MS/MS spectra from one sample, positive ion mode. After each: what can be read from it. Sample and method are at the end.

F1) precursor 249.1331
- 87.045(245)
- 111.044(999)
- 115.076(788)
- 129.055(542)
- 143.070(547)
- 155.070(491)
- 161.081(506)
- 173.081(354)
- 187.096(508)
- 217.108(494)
C11H21O6+; most likely C11H20O6 as [M+H]+. No structure assigned. Confidence 0.97. RT 4.8 min.
Chance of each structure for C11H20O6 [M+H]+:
6-O-[2-(2-hydroxyethoxy)ethyl] 1-O-methyl hexanedioate, COC(=O)CCCCC(=O)OCCOCCO (in silico) (0.13)
O=C(O)CCCCCC(=O)OCCOCCO (in silico) (0.04)
not listed (0.83)

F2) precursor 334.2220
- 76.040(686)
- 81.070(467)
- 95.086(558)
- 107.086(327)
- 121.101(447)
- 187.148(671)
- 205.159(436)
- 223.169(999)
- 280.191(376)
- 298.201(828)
C16H32NO6+; most likely C16H31NO6 as [M+H]+. No structure assigned. Likely class: Carboxylic acids and derivatives. Confidence 0.99. RT 4.3 min.
Chance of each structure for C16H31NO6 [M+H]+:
O=C(O)CNC(=O)CCCCCCCC(O)C(O)CCCCO (in silico) (0.13)
not listed (0.87)

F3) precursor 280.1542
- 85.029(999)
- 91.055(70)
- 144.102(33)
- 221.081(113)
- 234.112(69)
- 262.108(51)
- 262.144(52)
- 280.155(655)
The ion is C15H22NO4+. Likely class: Fatty Acyls. Confidence 1.00. RT 3.8 min.

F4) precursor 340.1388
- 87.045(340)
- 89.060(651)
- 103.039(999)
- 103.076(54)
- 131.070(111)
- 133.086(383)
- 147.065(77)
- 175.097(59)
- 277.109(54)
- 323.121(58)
C16H22NO7+; most likely C16H18O7 as [M+NH4]+. No structure assigned. Confidence 1.00. RT 3.4 min.

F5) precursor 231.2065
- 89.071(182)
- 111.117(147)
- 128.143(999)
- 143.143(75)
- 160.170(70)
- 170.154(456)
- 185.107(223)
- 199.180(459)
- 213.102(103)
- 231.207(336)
C12H27N2O2+; most likely C12H26N2O2 as [M+H]+. No structure assigned. Confidence 0.97. RT 5.3 min.

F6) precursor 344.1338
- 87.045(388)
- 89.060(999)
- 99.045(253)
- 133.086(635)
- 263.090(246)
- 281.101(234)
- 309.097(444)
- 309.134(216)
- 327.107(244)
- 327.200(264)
C15H22NO8+; most likely C15H18O8 as [M+NH4]+. No structure assigned. Confidence 0.98. RT 2.7 min.

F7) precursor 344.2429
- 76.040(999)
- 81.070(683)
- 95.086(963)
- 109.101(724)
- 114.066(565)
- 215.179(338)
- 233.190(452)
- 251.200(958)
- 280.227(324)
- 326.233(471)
C18H34NO5+; most likely C18H33NO5 as [M+H]+. No structure assigned. Likely class: Carboxylic acids and derivatives. Confidence 0.96. RT 5.4 min.
Chance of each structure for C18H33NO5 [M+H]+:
O=C(O)CNC(=O)CCCCCCCCC(=O)CCCCCCO (in silico) (0.09)
16-(carboxymethylamino)-16-oxohexadecanoic acid, O=C(O)CCCCCCCCCCCCCCC(=O)NCC(=O)O (in silico) (0.03)
not listed (0.88)

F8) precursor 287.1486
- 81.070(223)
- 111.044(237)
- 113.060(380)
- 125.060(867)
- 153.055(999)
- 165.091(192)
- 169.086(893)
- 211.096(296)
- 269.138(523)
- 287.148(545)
The ion is C14H23O6+. Confidence 0.98. RT 4.2 min.

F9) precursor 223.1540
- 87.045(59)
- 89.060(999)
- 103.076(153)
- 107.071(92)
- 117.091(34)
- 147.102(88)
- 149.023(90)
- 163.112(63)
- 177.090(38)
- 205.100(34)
C10H23O5+; most likely C10H22O5 as [M+H]+. No structure assigned. Likely class: Organooxygen compounds. Confidence 0.98. RT 3.2 min.
Chance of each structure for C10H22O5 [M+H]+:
CC(O)COC(C)COCCOCCO (in silico) (0.16)
2-[2-[2-(2-hydroxyethoxy)ethoxy]propoxy]propan-1-ol, CC(CO)OCC(C)OCCOCCO (0.08)
CC(CO)OC(C)COCCOCCO (in silico) (0.03)
not listed (0.73)

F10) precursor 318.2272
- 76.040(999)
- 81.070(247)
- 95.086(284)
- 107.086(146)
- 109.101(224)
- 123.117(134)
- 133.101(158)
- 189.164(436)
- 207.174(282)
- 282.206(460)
C16H32NO5+; most likely C16H31NO5 as [M+H]+. No structure assigned. Likely class: Carboxylic acids and derivatives. Confidence 0.98. RT 5.4 min.

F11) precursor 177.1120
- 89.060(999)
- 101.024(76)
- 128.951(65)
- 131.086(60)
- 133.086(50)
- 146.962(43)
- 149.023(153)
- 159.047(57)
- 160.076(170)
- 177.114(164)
The ion is C8H17O4+. Confidence 1.00. RT 1.7 min.

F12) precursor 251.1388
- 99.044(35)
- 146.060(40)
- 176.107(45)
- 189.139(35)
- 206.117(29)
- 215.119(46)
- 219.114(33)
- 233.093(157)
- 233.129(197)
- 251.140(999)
The ion is C13H19N2O3+. Confidence 0.99. RT 2.2 min.

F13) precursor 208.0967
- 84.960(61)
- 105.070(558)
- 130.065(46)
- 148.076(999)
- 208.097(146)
C11H14NO3+; most likely C11H13NO3 as [M+H]+. No structure assigned. Confidence 0.72. RT 4.9 min.

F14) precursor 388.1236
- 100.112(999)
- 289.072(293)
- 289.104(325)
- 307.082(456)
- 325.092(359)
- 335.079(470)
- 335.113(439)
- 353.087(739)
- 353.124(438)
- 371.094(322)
The ion is C16H22NO10+. Confidence 0.99. RT 1.2 min.

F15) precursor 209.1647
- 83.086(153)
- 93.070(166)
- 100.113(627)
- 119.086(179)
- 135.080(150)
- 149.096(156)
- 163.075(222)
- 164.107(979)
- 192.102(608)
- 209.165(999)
The ion is C12H21N2O+. Confidence 0.96. RT 2.9 min.

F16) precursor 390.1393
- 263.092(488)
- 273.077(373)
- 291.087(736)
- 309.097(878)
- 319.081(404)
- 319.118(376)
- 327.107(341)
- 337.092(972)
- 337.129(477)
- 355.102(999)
C16H24NO10+; most likely C16H20O10 as [M+NH4]+. No structure assigned. Confidence 0.97. RT 2.1 min.

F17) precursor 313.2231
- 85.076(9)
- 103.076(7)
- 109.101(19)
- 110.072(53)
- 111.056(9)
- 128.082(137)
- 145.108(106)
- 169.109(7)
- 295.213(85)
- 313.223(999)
Best ion formula, uncertain: C15H29N4O3+. Confidence 0.78. RT 4.9 min.

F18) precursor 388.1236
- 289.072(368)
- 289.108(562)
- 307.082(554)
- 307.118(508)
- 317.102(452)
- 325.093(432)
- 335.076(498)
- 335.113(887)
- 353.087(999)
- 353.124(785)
C16H22NO10+; most likely C16H18O10 as [M+NH4]+. No structure assigned. Confidence 0.93. RT 2.0 min.

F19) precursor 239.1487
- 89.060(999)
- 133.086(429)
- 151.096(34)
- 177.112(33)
The ion is C10H23O6+. Likely class: Organooxygen compounds. Confidence 1.00. RT 2.0 min.

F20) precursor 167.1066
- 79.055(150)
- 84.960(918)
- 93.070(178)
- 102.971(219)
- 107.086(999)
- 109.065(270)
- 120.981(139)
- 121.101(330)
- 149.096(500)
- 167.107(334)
The ion is C10H15O2+. Possibly formed in the source. Confidence 1.00. RT 4.6 min.

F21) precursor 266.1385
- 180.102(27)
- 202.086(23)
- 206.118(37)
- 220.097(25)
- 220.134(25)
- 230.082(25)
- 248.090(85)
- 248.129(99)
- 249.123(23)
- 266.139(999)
The ion is C14H20NO4+. Confidence 0.99. RT 1.2 min.

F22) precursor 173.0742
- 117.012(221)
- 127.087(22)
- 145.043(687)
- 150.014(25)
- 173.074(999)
C7H13N2OS+; most likely C7H12N2OS as [M+H]+. No structure assigned. Confidence 0.93. RT 2.0 min.

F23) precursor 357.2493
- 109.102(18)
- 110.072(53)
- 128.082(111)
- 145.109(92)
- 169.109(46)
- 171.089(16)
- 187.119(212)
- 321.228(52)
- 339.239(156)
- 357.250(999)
Best ion formula, uncertain: C17H33N4O4+. Confidence 0.89. RT 5.2 min.

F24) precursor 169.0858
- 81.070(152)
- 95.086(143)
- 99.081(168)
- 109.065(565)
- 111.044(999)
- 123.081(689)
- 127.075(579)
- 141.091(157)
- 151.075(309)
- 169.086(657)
C9H13O3+; most likely C9H12O3 as [M+H]+. No structure assigned. Confidence 0.83. RT 3.6 min.
Chance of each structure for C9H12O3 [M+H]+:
3-methyl-2-(3-oxobutyl)-2H-furan-5-one, CC(=O)CCC1OC(=O)C=C1C (0.22)
3,5-dimethyl-5-(2-oxopropyl)furan-2-one, CC(=O)CC1(C)C=C(C)C(=O)O1 (0.04)
8-oxaspiro[4.5]decane-7,9-dione, O=C1CC2(CCCC2)CC(=O)O1 (0.03)
not listed (0.71)

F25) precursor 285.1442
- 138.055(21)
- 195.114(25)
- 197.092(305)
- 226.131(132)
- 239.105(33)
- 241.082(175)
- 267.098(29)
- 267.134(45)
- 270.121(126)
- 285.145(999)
Formula C13H20N2O5, ion [M+H]+. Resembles Palythene (CC=CNC1=C(OC)C(=NCC(=O)O)CC(O)(CO)C1) but not peak for peak; possibly an isomer. The spectrum does not separate it from CCC=NC1=C(OC)C(=NCC(=O)O)CC(O)(CO)C1. Class: Organic acids and derivatives / Carboxylic acids and derivatives. RT 1.5 min.

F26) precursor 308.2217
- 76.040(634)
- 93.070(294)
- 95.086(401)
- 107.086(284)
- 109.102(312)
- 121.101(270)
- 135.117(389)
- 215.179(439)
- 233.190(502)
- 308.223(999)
The ion is C18H30NO3+. Likely class: Carboxylic acids and derivatives. Confidence 1.00. RT 5.3 min.

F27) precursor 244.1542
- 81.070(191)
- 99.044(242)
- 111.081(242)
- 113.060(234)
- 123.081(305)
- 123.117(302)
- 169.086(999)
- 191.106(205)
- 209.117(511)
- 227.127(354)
The ion is C12H22NO4+. Confidence 1.00. RT 5.1 min.

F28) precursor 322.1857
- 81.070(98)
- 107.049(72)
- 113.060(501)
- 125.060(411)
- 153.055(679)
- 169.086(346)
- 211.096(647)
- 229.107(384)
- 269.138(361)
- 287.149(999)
C14H28NO7+; most likely C14H24O7 as [M+NH4]+. No structure assigned. Confidence 0.98. RT 4.2 min.

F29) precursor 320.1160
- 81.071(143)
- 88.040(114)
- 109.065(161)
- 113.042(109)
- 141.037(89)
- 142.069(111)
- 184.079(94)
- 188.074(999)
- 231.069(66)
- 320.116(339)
C13H22NO6S+; most likely C13H21NO6S as [M+H]+. No structure assigned. Confidence 0.76. RT 3.9 min.

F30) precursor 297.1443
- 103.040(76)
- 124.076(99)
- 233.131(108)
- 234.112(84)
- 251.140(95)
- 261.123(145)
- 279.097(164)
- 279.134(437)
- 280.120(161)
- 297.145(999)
The ion is C14H21N2O5+. Confidence 0.99. RT 2.3 min.

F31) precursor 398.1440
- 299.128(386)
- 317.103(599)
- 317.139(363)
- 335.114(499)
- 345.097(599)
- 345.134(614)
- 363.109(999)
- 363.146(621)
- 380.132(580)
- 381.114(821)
The ion is C18H24NO9+. Confidence 0.95. RT 3.0 min.

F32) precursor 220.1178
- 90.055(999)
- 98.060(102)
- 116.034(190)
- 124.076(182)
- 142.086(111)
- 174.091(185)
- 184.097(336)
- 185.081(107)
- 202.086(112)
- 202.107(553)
The ion is C9H18NO5+. Likely class: Organooxygen compounds. Confidence 1.00. RT 1.8 min.

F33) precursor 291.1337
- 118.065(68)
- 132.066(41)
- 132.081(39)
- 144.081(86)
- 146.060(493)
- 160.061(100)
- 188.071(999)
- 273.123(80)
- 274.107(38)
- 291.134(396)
The ion is C15H19N2O4+. Confidence 1.00. RT 3.2 min.

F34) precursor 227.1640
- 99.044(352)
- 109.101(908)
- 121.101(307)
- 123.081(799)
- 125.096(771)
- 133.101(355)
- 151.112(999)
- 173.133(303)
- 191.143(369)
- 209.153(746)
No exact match. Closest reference: 7-methylidene-10-oxo-4-propan-2-ylundec-5-enoic acid, C=C(C=CC(CCC(=O)O)C(C)C)CCC(C)=O ([M+H]+ 253.1798), shifted by -26.0157 (-C2H2). So [M+H]+ of C13H22O3. The link is tentative. RT 4.9 min.

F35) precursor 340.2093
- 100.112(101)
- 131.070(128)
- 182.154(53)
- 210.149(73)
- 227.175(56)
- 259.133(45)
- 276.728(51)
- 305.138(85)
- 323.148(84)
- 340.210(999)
C16H31NNaO5+; most likely C16H31NO5 as [M+Na]+. No structure assigned. Likely class: Carboxylic acids and derivatives. This ion alone may not settle the call. Confidence 0.91. RT 5.5 min.

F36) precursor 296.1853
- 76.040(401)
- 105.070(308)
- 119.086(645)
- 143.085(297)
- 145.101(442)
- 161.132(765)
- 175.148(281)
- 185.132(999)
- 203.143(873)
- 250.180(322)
C16H26NO4+; most likely C16H25NO4 as [M+H]+. No structure assigned. Confidence 0.72. RT 5.1 min.

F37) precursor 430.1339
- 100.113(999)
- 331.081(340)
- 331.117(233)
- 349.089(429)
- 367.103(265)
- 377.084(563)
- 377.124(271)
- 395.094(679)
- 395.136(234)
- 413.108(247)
The ion is C18H24NO11+. Confidence 0.99. RT 1.2 min.

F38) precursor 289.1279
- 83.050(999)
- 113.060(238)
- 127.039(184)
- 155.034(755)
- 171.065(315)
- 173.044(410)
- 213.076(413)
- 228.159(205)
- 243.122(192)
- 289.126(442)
The ion is C13H21O7+. Confidence 0.99. RT 3.7 min.
Chance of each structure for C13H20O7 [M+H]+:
CC1(C)OCC(C2OC(=O)C3(CO)OC(C)(C)OC23)O1 (0.20)
CC1(C)OC2OC(COC=O)C3OC(C)(C)OC3C2O1 (0.08)
CC1(C)OCC(C2OC(=O)C(O)C3OC(C)(C)OC23)O1 (0.07)
not listed (0.65)

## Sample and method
Source given for the study: environmental samples
MS platform: Q Exactive
Method: C18 reverse phase, Q Exactive
Setting: nearshore
Extract: solid phase extraction (PPL), methanol elution
Material: seawater dissolved organic matter
Depth (m): 10
Study: DOM samples from Aruba 2019
Repository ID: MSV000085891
